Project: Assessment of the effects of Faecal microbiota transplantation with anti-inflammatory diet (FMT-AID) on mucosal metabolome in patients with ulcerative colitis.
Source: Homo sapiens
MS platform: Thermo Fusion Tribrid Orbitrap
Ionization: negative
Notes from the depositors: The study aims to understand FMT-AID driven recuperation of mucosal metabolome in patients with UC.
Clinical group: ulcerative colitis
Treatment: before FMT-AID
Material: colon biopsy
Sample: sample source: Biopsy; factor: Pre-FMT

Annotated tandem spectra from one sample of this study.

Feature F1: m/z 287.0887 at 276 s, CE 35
241.083 ... 10000 C10H13N2O5- (CH2O2 lost) / 153.919 ... 931 /
151.050 ... 816 C7H7N2O2- / 152.923 ... 800 /
216.233 ... 712 / 91.008 ... 679 /
123.002 ... 661
Result: The ion is C11H15N2O7-.

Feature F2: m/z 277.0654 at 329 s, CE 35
199.087 ... 10000 C12H11N2O- (CH2O2S lost) / 131.037 ... 1978 C8H5NO-• /
187.881 ... 867 / 157.053 ... 801 /
183.055 ... 695 C11H7N2O- (C2H6O2S lost) / 172.077 ... 594 C11H10NO- /
83.047 ... 572 / 144.038 ... 531 /
190.932 ... 499
Result: Ion C13H13N2O3S-, likely [M-H]- of C13H14N2O3S; structure open.
Ranked candidates for C13H14N2O3S [M-H]-: O=C(O)C1CSC(Cc2c[nH]c3ccc(O)cc23)N1 (18%); not listed (82%)

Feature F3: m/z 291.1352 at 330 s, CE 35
142.066 ... 10000 C10H8N- / 186.056 ... 3110 C11H8NO2- /
204.012 ... 257
Result: The ion is C15H19N2O4-. Another ion of the same compound would help confirm this.

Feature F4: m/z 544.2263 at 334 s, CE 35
544.226 ... 10000 C22H34N5O11- (precursor) / 127.051 ... 6069 C5H7N2O2- /
128.035 ... 3574 C5H6NO3- / 114.056 ... 3291 C5H8NO2- /
226.083 ... 3186 C9H12N3O4- / 124.040 ... 2585 C6H6NO2- /
244.094 ... 2446 C9H14N3O5- / 274.104 ... 2317 C10H16N3O6- /
184.073 ... 2094 C7H10N3O3- / 256.094 ... 1902 C10H14N3O5- /
167.046 ... 1868 C7H7N2O3- / 197.056 ... 1698 C8H9N2O4- /
194.093 ... 1615 C9H12N3O2- / 185.057 ... 1422 C7H9N2O4- /
98.024 ... 1375 C4H4NO2- / 309.157 ... 1256 C14H21N4O4- /
500.200 ... 1109 C20H30N5O10- (C2H4O lost) / 116.035 ... 1077 C4H6NO3- /
353.147 ... 1041 C17H23NO7-• / 185.093 ... 908 C8H13N2O3- /
115.051 ... 900 C4H7N2O2- / 153.067 ... 707 C7H9N2O2- /
385.135 ... 697 C15H21N4O8- / 429.162 ... 626 C17H25N4O9- /
242.115 ... 589 C10H16N3O4- / 145.062 ... 581 C5H9N2O3- /
311.136 ... 576 C13H19N4O5- / 341.146 ... 478 C14H21N4O6-
Result: Ion C22H34N5O11-, likely [M-H]- of C22H35N5O11; structure open.

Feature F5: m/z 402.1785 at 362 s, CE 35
87.056 ... 10000 C3H7N2O- / 402.177 ... 6016 C19H24N5O5- (precursor) /
74.024 ... 5601 C2H4NO2- / 198.088 ... 2290 C8H12N3O3- /
229.130 ... 2273 C9H17N4O3- / 158.093 ... 1801 C6H12N3O2- /
273.120 ... 1517 C10H17N4O5- / 113.035 ... 1294 C4H5N2O2- /
172.109 ... 1201 C7H14N3O2- / 110.024 ... 1111 C5H4NO2- /
141.067 ... 1045 C6H9N2O2- / 374.125 ... 953 /
295.341 ... 920 / 78.068 ... 914
Result: Ion C19H24N5O5-, likely [M-H]- of C19H25N5O5; structure open.
Ranked candidates for C19H25N5O5 [M-H]-: CC(N)C(=O)NC(C)C(=O)NC(Cc1c[nH]c2ccccc12)C(=O)NCC(=O)O (in silico) (22%); not listed (78%)

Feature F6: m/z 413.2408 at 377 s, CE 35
115.087 ... 10000 C5H11N2O- / 114.056 ... 9077 C5H8NO2- /
383.231 ... 5547 / 413.239 ... 3401 C19H33N4O6- (precursor) /
339.240 ... 2206 C17H31N4O3- (C2H2O3 lost) / 171.077 ... 2037 C7H11N2O3- /
227.140 ... 1356 C11H19N2O3- / 240.171 ... 1209 C12H22N3O2- /
152.072 ... 1044 C8H10NO2- / 181.976 ... 1027 /
128.035 ... 1011 C5H6NO3- / 215.952 ... 988 /
379.031 ... 975 / 84.869 ... 943 /
339.869 ... 905 / 71.880 ... 822
Result: Ion C19H33N4O6-, likely [M-H]- of C19H34N4O6; structure open. Likely class: Polypeptides.

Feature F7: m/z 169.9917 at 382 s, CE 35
126.002 ... 10000 C5H4NOS- (CO2 lost) / 57.975 ... 7852 CNS- /
56.980 ... 6934 C2HS- / 114.991 ... 679 /
156.857 ... 667 / 83.991 ... 634 C3H2NS- (C3H2O3 lost) /
73.004 ... 510 / 52.912 ... 503
Result: Ion C6H4NO3S-, likely [M-H]- of C6H5NO3S; structure open.
Ranked candidates for C6H5NO3S [M-H]-: 2-acetyl-1,3-thiazole-4-carboxylic acid, CC(=O)c1nc(C(=O)O)cs1 (23%); 5-acetyl-1,3-thiazole-2-carboxylic acid, CC(=O)c1cnc(C(=O)O)s1 (4%); 2-acetyl-1,3-thiazole-5-carboxylic acid, CC(=O)c1ncc(C(=O)O)s1 (3%); not listed (70%)

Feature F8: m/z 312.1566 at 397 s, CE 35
88.040 ... 10000 C3H6NO2- / 223.109 ... 3115 C11H15N2O3- (C3H7NO2 lost) /
312.156 ... 2739 C14H22N3O5- (precursor) / 180.103 ... 1267 C10H14NO2- /
155.082 ... 694 C7H11N2O2- / 82.030 ... 354 /
127.051 ... 340 / 109.041 ... 327 /
179.119 ... 320 / 268.167 ... 313 /
134.073 ... 310 / 76.026 ... 302 /
136.113 ... 296 / 94.968 ... 287 /
157.135 ... 276 / 157.201 ... 275 /
54.984 ... 272 / 106.902 ... 252 /
82.970 ... 239
Result: The ion is C14H22N3O5-.

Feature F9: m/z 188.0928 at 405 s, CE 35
188.092 ... 10000 C8H14NO4- (precursor) / 116.072 ... 3901 C5H10NO2- (C3H4O2 lost) /
144.102 ... 3328 C7H14NO2- (CO2 lost) / 100.933 ... 1479 /
151.136 ... 1389 / 170.056 ... 1375
Result: Ion C8H14NO4-, likely [M-H]- of C8H15NO4; structure open.
Ranked candidates for C8H15NO4 [M-H]-: N-Lactoyl-valine (N-Lac-Val), CC(O)C(=O)NC(C(=O)O)C(C)C (13%); not listed (87%)

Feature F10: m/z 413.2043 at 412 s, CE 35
369.178 ... 10000 C16H25N4O6- (C2H4O lost) / 127.051 ... 9233 C5H7N2O2- /
413.204 ... 5122 C18H29N4O7- (precursor) / 74.024 ... 4080 C2H4NO2- /
145.062 ... 2416 C5H9N2O3- / 101.072 ... 1864 C4H9N2O- /
312.157 ... 1554 C14H22N3O5- / 250.156 ... 1511 C13H20N3O2- /
223.109 ... 1482 C11H15N2O3- / 222.125 ... 1382 C11H16N3O2- /
109.040 ... 1349 C5H5N2O- / 240.135 ... 1234 C11H18N3O3- /
88.040 ... 1108 C3H6NO2- / 214.156 ... 1103 C10H20N3O2- /
140.071 ... 964 C7H10NO2- / 166.087 ... 839 C9H12NO2- /
141.067 ... 830 C6H9N2O2- / 180.103 ... 788 C10H14NO2- /
325.188 ... 745 C15H25N4O4- (C3H4O3 lost) / 126.092 ... 602 C7H12NO- /
118.051 ... 585 C4H8NO3- / 184.072 ... 564 C7H10N3O3- /
127.088 ... 553 C6H11N2O- / 136.113 ... 544 C9H14N- /
82.030 ... 514 C4H4NO- / 114.056 ... 449 C5H8NO2- /
322.115 ... 443 / 56.910 ... 425
Result: Ion C18H29N4O7-, likely [M-H]- of C18H30N4O7; structure open.

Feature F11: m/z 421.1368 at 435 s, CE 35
255.089 ... 10000 C13H11N4O2- / 212.082 ... 1609 C12H10N3O- /
151.923 ... 1445 / 203.873 ... 856 /
300.686 ... 743 / 101.135 ... 682
Result: The ion is C18H21N4O8-. Likely class: Pteridines and derivatives.

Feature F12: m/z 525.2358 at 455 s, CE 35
114.056 ... 10000 C5H8NO2- / 292.098 ... 6616 C18H14NO3- /
525.236 ... 4746 C27H33N4O7- (precursor) / 142.066 ... 2798 C10H8N- /
119.050 ... 2417 C8H7O- / 73.040 ... 2059 C2H5N2O- /
248.108 ... 1517 C17H14NO- / 130.062 ... 1390 C4H8N3O2- /
265.135 ... 1063 C17H17N2O- / 117.067 ... 1046 C4H9N2O2- /
162.056 ... 963 C9H8NO2- / 410.171 ... 814 C22H24N3O5- /
174.056 ... 569 C10H8NO2- / 322.155 ... 479 C19H20N3O2- /
216.114 ... 464 C12H14N3O- / 186.056 ... 404 C11H8NO2- /
157.053 ... 397 / 261.124 ... 355 /
363.170 ... 343 / 67.030 ... 309 /
91.055 ... 284 / 437.218 ... 281 /
159.092 ... 279 / 178.096 ... 275 /
110.004 ... 264 / 365.740 ... 254 /
191.084 ... 245 / 293.808 ... 242
Result: Ion C27H33N4O7-, likely [M-H]- of C27H34N4O7; structure open.
Ranked candidates for C27H34N4O7 [M-H]-: CC(O)C(N)C(=O)NC(Cc1ccc(O)cc1)C(=O)NC(Cc1ccccc1)C(=O)N1CCCC1C(=O)O (in silico) (22%); not listed (78%)

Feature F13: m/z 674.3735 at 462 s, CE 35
130.087 ... 10000 C6H12NO2- / 300.168 ... 7485 C12H22N5O4- /
674.370 ... 4192 C29H52N7O11- (precursor) / 570.325 ... 3237 C25H44N7O8- /
242.187 ... 3162 C12H24N3O2- / 229.155 ... 2634 C11H21N2O3- /
144.077 ... 2272 C5H10N3O2- / 87.056 ... 2268 C3H7N2O- /
600.337 ... 2135 C28H48N4O10-• / 127.051 ... 2123 C5H7N2O2- /
343.197 ... 1985 C14H31O9- / 172.109 ... 1631 C7H14N3O2- /
644.364 ... 1566 / 194.093 ... 1403 C9H12N3O2- /
166.879 ... 1322 / 286.178 ... 1320 C14H20N7- /
355.197 ... 1272 / 155.082 ... 1251 C7H11N2O2- /
442.266 ... 1236 / 225.136 ... 1194 C10H17N4O2- /
73.041 ... 1151 C2H5N2O- / 207.830 ... 1148 /
663.434 ... 1047 / 641.647 ... 1012 /
185.166 ... 975 C10H21N2O- / 303.043 ... 972 /
596.889 ... 920 / 110.874 ... 916
Result: The ion is C29H52N7O11-. Likely class: Polypeptides.

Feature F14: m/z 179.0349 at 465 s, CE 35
135.045 ... 10000 C8H7O2- (CO2 lost) / 84.990 ... 3818 /
134.988 ... 3303 / 107.050 ... 2756 C7H7O- (C2O3 lost) /
91.055 ... 2023 C7H7- (C2O4 lost) / 179.035 ... 2015 C9H7O4- (precursor) /
90.998 ... 1868 / 150.954 ... 1733 /
122.959 ... 1521 / 91.926 ... 848 /
155.000 ... 840 / 142.131 ... 811 /
66.095 ... 760
Result: Ion C9H7O4-, likely [M-H]- of C9H8O4; structure open.
Ranked candidates for C9H8O4 [M-H]-: Phenylmalonic acid, O=C(O)C(C(=O)O)c1ccccc1 (6%); 4-Hydroxyphenylpyruvate, O=C(O)C(=O)Cc1ccc(O)cc1 (4%); not listed (90%)

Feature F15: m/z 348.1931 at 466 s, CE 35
348.193 ... 10000 C18H26N3O4- (precursor) / 200.141 ... 8652 C9H18N3O2- /
164.071 ... 7866 C9H10NO2- / 129.103 ... 3250 C6H13N2O- /
268.901 ... 2413 / 181.036 ... 2129 /
200.033 ... 1898 / 225.239 ... 1877 /
147.045 ... 1868 C9H7O2- / 251.125 ... 1812
Result: Ion C18H26N3O4-, likely [M-H]- of C18H27N3O4; structure open.
Ranked candidates for C18H27N3O4 [M-H]-: Leu-Ala-Phe, CC(C)CC(N)C(=O)NC(C)C(=O)NC(Cc1ccccc1)C(=O)O (43%); Ala-Leu-Phe, CC(C)CC(NC(=O)C(C)N)C(=O)NC(Cc1ccccc1)C(=O)O (8%); Ile-Ala-Phe, CCC(C)C(N)C(=O)NC(C)C(=O)NC(Cc1ccccc1)C(=O)O (6%); Ala-Ile-Phe, CCC(C)C(NC(=O)C(C)N)C(=O)NC(Cc1ccccc1)C(=O)O (6%); not listed (37%)

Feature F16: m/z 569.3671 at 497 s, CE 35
130.087 ... 10000 C6H12NO2- / 569.366 ... 9082 C27H49N6O7- (precursor) /
299.209 ... 3928 C14H27N4O3- / 281.199 ... 3750 C14H25N4O2- /
129.103 ... 2703 C6H13N2O- / 193.134 ... 2443 C11H17N2O- /
87.056 ... 2229 C3H7N2O- / 185.166 ... 2003 C10H21N2O- /
186.125 ... 1696 C8H16N3O2- / 229.156 ... 1664 C11H21N2O3- /
211.145 ... 1548 C11H19N2O2- / 180.192 ... 1538 /
259.880 ... 1440 / 118.018 ... 1389 /
464.405 ... 1384 / 300.034 ... 1383 /
295.984 ... 1382 / 63.051 ... 1370 /
480.128 ... 1354 / 300.124 ... 1318 /
67.898 ... 1276 / 244.988 ... 1245 /
262.878 ... 1215
Result: Ion C27H49N6O7-, likely [M-H]- of C27H50N6O7; structure open.

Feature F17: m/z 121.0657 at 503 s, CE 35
92.026 ... 10000 C6H4O-• / 75.008 ... 5093 /
93.034 ... 2101 C6H5O- (C2H4 lost) / 106.879 ... 1571
Result: The ion is C8H9O-.

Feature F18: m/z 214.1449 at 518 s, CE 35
214.145 ... 10000 C11H20NO3- (precursor) / 153.128 ... 4822 C10H17O- (CH3NO2 lost) /
197.118 ... 2554 C11H17O3- (NH3 lost) / 134.007 ... 2294 /
78.959 ... 2196 / 61.988 ... 1439 /
62.995 ... 1086 / 53.927 ... 1057 /
105.118 ... 1010 / 113.917 ... 1006
Result: The ion is C11H20NO3-.

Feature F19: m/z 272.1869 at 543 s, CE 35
272.187 ... 10000 C14H26NO4- (precursor) / 226.181 ... 3164 C13H24NO2- (CH2O2 lost) /
209.155 ... 1073 C13H21O2- (CH5NO2 lost) / 187.865 ... 756 /
265.164 ... 722 / 149.037 ... 675 /
143.930 ... 641
Result: The ion is C14H26NO4-.

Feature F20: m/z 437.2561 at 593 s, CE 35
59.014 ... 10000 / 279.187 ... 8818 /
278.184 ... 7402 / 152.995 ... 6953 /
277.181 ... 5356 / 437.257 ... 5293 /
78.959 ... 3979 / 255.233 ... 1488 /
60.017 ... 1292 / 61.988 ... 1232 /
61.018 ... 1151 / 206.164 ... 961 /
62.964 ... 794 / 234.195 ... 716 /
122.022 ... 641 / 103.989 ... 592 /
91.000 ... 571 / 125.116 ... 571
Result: No annotation.

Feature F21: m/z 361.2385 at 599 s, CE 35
235.134 ... 10000 C14H19O3- / 83.050 ... 1997 C5H7O- /
343.228 ... 1783 C22H31O3- (H2O lost) / 191.144 ... 912 C13H19O- /
109.065 ... 854 C7H9O- / 361.239 ... 770 C22H33O4- (precursor) /
81.034 ... 615 C5H5O- / 299.237 ... 602 C21H31O- (CH2O3 lost) /
189.128 ... 466 C13H17O- / 293.179 ... 461 /
261.150 ... 412 C16H21O3- / 297.244 ... 385 /
59.014 ... 357 / 161.097 ... 318 /
261.306 ... 308 / 80.965 ... 279 /
76.099 ... 269 / 53.980 ... 260
Result: Ion C22H33O4-, likely [M-H]- of C22H34O4; structure open.
Ranked candidates for C22H34O4 [M-H]-: C=CC1CC(=O)C(CC=CCCCC(=O)O)C1C=CC(O)CCCCC (13%); O=C(O)CCCC=CCC1C2CCC(O2)C1C=CC(O)C1CCCCC1 (4%); not listed (83%)

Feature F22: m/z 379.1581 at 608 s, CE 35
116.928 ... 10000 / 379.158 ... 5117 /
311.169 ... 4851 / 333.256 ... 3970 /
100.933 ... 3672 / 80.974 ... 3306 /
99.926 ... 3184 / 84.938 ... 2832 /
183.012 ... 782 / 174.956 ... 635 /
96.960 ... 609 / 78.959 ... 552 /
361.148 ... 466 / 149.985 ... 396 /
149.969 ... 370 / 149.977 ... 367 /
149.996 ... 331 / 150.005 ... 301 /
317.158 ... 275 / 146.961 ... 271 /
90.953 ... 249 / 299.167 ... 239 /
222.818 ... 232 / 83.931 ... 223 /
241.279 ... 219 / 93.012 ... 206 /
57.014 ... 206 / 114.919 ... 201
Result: Unknown.
